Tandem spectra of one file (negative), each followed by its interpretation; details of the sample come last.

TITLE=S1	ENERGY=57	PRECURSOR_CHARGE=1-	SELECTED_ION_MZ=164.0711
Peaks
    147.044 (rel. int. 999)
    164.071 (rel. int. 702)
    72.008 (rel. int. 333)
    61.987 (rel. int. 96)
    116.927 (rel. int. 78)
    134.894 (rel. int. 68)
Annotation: C9H11NO2, seen as [M-H]-; assigned to Phenylalanine, NC(Cc1ccccc1)C(=O)O. Likely class: Carboxylic acids and derivatives. Estimated probability 0.97. Elutes at 22 s.
Possible structures for C9H11NO2 [M-H]- (probability): Phenylalanine, NC(Cc1ccccc1)C(=O)O, p=97%; something else, p=3%
Peak formulas, by exact mass: m/z 72.008 C2H2NO2- (C7H8 lost); m/z 147.044 C9H7O2- (NH3 lost); m/z 164.071 C9H10NO2- precursor

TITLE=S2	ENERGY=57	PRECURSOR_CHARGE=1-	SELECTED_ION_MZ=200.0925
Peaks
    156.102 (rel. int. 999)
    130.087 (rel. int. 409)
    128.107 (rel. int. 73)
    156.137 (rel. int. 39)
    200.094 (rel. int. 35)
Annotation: Ion C9H14NO4-, likely [M-H]- of C9H15NO4; structure open. Estimated probability 0.99. Elutes at 26 s.
Possible structures for C9H15NO4 [M-H]- (probability): 4-methyl-2-(2-oxopropanoylamino)pentanoic acid, CC(=O)C(=O)NC(CC(C)C)C(=O)O, p=10%; something else, p=90%
Peak formulas, by exact mass: m/z 128.107 C7H14NO- (C2O3 lost); m/z 130.087 C6H12NO2- (C3H2O2 lost); m/z 156.102 C8H14NO2- (CO2 lost)

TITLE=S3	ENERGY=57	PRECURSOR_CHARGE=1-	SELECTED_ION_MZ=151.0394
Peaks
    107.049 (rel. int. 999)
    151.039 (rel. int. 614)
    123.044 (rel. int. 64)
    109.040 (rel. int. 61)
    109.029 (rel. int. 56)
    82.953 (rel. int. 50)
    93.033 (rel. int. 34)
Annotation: Ion C8H7O3-, likely [M-H]- of C8H8O3; structure open. Estimated probability 0.88. Elutes at 27 s.
Possible structures for C8H8O3 [M-H]- (probability): Mandelic acid, O=C(O)C(O)c1ccccc1, p=9%; 2-(hydroxymethyl)benzoic acid, O=C(O)c1ccccc1CO, p=4%; 2-Hydroxyphenylacetic acid, O=C(O)Cc1ccccc1O, p=4%; something else, p=83%
Peak formulas, by exact mass: m/z 107.049 C7H7O- (CO2 lost); m/z 109.029 C6H5O2- (C2H2O lost); m/z 123.044 C7H7O2- (CO lost); m/z 151.039 C8H7O3- precursor

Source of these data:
Mass spectrometer: Thermo Q Exactive HF hybrid Orbitrap
Sample metadata: medium: Brain Heart Infusion; dose: 20 µM; material: bacterial growth medium; treatment: Tramadolhydrochloride; run type: medium control
Dataset: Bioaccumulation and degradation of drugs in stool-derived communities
